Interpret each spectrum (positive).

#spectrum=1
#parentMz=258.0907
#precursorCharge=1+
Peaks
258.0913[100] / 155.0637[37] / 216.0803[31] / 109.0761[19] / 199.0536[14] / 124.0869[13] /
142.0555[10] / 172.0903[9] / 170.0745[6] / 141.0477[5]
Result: C10H16N3O3S+; most likely C10H15N3O3S as [M+H]+. No structure assigned. It comes off at 0.9 min.
Peak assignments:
- m/z 109.0761 C6H9N2+ (loss of C4H7NO3S)
- m/z 124.0869 C6H10N3+ (loss of C4H6O3S)
- m/z 141.0477 C6H9N2S+ (loss of C4H7NO3)
- m/z 155.0637 C7H11N2S+ (loss of C3H5NO3)
- m/z 170.0745 C7H12N3S+ (loss of C3H4O3)
- m/z 172.0903 C7H14N3S+ (loss of C3H2O3)
- m/z 199.0536 C8H11N2O2S+ (loss of C2H5NO)
- m/z 216.0803 C8H14N3O2S+ (loss of C2H2O)
- m/z 258.0913 C10H16N3O3S+ precursor

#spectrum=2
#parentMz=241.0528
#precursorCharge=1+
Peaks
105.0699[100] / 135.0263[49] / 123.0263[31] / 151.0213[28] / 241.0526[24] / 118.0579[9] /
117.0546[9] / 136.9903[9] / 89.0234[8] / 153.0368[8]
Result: Tentative composition C11H13O4S+. It comes off at 2.9 min.
Peak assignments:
- m/z 89.0234 C3H5O3+ (loss of C8H8OS)
- m/z 105.0699 C8H9+ (loss of C3H4O4S)
- m/z 117.0546 C5H9O3+ (loss of C6H4OS)
- m/z 123.0263 C7H7S+ (loss of C4H6O4)
- m/z 135.0263 C8H7S+ (loss of C3H6O4)
- m/z 136.9903 C3H5O4S+ (loss of C8H8)
- m/z 151.0213 C8H7OS+ (loss of C3H6O3)
- m/z 153.0368 C8H9OS+ (loss of C3H4O3)
- m/z 241.0526 C11H13O4S+ precursor

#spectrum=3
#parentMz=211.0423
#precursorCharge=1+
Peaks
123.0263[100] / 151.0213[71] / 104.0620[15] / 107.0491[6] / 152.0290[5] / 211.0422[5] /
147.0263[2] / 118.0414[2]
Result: The ion is C10H11O3S+. It comes off at 3.0 min.
Peak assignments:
- m/z 104.0620 C8H8+•
- m/z 107.0491 C7H7O+ (loss of C3H4O2S)
- m/z 123.0263 C7H7S+ (loss of C3H4O3)
- m/z 151.0213 C8H7OS+ (loss of C2H4O2)
- m/z 211.0422 C10H11O3S+ precursor

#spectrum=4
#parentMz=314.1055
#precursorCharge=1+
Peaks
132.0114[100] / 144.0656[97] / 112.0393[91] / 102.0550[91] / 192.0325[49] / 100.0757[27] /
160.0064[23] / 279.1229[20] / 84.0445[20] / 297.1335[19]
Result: C14H20NO5S+; most likely C14H19NO5S as [M+H]+. No structure assigned. Class: Carboxylic acids and derivatives. It comes off at 4.0 min.
Peak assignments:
- m/z 84.0445 C4H6NO+
- m/z 100.0757 C5H10NO+
- m/z 102.0550 C4H8NO2+
- m/z 112.0393 C5H6NO2+
- m/z 132.0114 C4H6NO2S+ (loss of C10H14O3)
- m/z 144.0656 C6H10NO3+ (loss of C8H10O2S)
- m/z 160.0064 C5H6NO3S+ (loss of C9H14O2)
- m/z 192.0325 C6H10NO4S+ (loss of C8H10O)

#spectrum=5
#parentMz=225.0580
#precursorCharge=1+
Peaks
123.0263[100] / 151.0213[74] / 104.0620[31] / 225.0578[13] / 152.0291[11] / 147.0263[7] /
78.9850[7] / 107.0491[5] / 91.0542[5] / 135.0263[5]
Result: The ion is C11H13O3S+. It comes off at 4.2 min.
Peak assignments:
- m/z 78.9850 CH3O2S+ (loss of C10H10O)
- m/z 91.0542 C7H7+ (loss of C4H6O3S)
- m/z 104.0620 C8H8+•
- m/z 107.0491 C7H7O+ (loss of C4H6O2S)
- m/z 123.0263 C7H7S+ (loss of C4H6O3)
- m/z 135.0263 C8H7S+ (loss of C3H6O3)
- m/z 147.0263 C9H7S+ (loss of C2H6O3)
- m/z 151.0213 C8H7OS+ (loss of C3H6O2)
- m/z 152.0291 C8H8OS+•
- m/z 225.0578 C11H13O3S+ precursor

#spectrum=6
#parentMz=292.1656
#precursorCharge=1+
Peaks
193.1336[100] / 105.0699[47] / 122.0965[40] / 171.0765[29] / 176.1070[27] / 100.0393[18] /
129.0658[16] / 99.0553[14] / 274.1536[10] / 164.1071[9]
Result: The ion is C15H22N3O3+. Class: Carboxylic acids and derivatives. It comes off at 4.5 min.
Peak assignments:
- m/z 99.0553 C4H7N2O+ (loss of C11H15NO2)
- m/z 100.0393 C4H6NO2+ (loss of C11H16N2O)
- m/z 105.0699 C8H9+ (loss of C7H13N3O3)
- m/z 122.0965 C8H12N+ (loss of C7H10N2O3)
- m/z 129.0658 C5H9N2O2+ (loss of C10H13NO)
- m/z 164.1071 C10H14NO+ (loss of C5H8N2O2)
- m/z 171.0765 C7H11N2O3+ (loss of C8H11N)
- m/z 176.1070 C11H14NO+ (loss of C4H8N2O2)
- m/z 193.1336 C11H17N2O+ (loss of C4H5NO2)

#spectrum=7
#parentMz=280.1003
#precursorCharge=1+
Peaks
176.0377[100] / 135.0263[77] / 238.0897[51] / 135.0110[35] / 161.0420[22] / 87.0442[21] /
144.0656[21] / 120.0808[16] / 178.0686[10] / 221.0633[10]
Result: C14H18NO3S+; most likely C14H17NO3S as [M+H]+. No structure assigned. Class: Carboxylic acids and derivatives. It comes off at 5.6 min.
Peak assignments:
- m/z 87.0442 C4H7O2+ (loss of C10H11NOS)
- m/z 120.0808 C8H10N+ (loss of C6H8O3S)
- m/z 135.0110 C4H7O3S+ (loss of C10H11N)
- m/z 135.0263 C8H7S+ (loss of C6H11NO3)
- m/z 144.0656 C6H10NO3+ (loss of C8H8S)
- m/z 161.0420 C10H9S+ (loss of C4H9NO3)
- m/z 176.0377 C6H10NO3S+ (loss of C8H8)
- m/z 178.0686 C10H12NS+ (loss of C4H6O3)
- m/z 221.0633 C12H13O2S+ (loss of C2H5NO)
- m/z 238.0897 C12H16NO2S+ (loss of C2H2O)

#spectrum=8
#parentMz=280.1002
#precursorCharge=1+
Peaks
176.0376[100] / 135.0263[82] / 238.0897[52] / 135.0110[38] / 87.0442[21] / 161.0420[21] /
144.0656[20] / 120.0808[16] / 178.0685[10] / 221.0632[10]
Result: C14H18NO3S+; most likely C14H17NO3S as [M+H]+. No structure assigned. Class: Carboxylic acids and derivatives. It comes off at 7.4 min.
Peak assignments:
- m/z 87.0442 C4H7O2+ (loss of C10H11NOS)
- m/z 120.0808 C8H10N+ (loss of C6H8O3S)
- m/z 135.0110 C4H7O3S+ (loss of C10H11N)
- m/z 135.0263 C8H7S+ (loss of C6H11NO3)
- m/z 144.0656 C6H10NO3+ (loss of C8H8S)
- m/z 161.0420 C10H9S+ (loss of C4H9NO3)
- m/z 176.0376 C6H10NO3S+ (loss of C8H8)
- m/z 178.0685 C10H12NS+ (loss of C4H6O3)
- m/z 221.0632 C12H13O2S+ (loss of C2H5NO)
- m/z 238.0897 C12H16NO2S+ (loss of C2H2O)

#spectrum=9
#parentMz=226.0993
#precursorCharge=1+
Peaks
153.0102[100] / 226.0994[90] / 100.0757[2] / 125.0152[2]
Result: The ion is C12H17ClNO+. Class: Benzene and substituted derivatives. It comes off at 8.2 min.
Peak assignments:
- m/z 153.0102 C8H6ClO+ (loss of C4H11N)
- m/z 226.0994 C12H17ClNO+ precursor

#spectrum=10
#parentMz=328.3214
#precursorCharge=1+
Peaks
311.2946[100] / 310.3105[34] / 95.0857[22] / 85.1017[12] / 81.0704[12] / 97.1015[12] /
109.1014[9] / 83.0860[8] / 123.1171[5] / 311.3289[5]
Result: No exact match. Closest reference: Heptadecanoyl Ethanolamide, CCCCCCCCCCCCCCCCC(=O)NCCO ([M+H]+ 314.3054), shifted by +14.0157 (+CH2). Ion C20H42NO2+, neutral C20H41NO2. Suggests one more CH2 (methylated form or homolog). The formula is firmer than the structure. It comes off at 11.5 min.
Peak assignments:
- m/z 81.0704 C6H9+
- m/z 83.0860 C6H11+
- m/z 85.1017 C6H13+
- m/z 95.0857 C7H11+
- m/z 97.1015 C7H13+
- m/z 109.1014 C8H13+
- m/z 123.1171 C9H15+
- m/z 310.3105 C20H40NO+ (loss of H2O)
- m/z 311.2946 C20H39O2+ (loss of NH3)

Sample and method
Source given for the study: environmental samples
MS platform: Q Exactive
Study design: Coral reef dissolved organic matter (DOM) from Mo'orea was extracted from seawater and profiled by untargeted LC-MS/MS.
Method: Q Exactive LC-MS/MS, PPL extract
Setting: coral reef, Mo'orea
Material: seawater DOM (PPL extract)
Data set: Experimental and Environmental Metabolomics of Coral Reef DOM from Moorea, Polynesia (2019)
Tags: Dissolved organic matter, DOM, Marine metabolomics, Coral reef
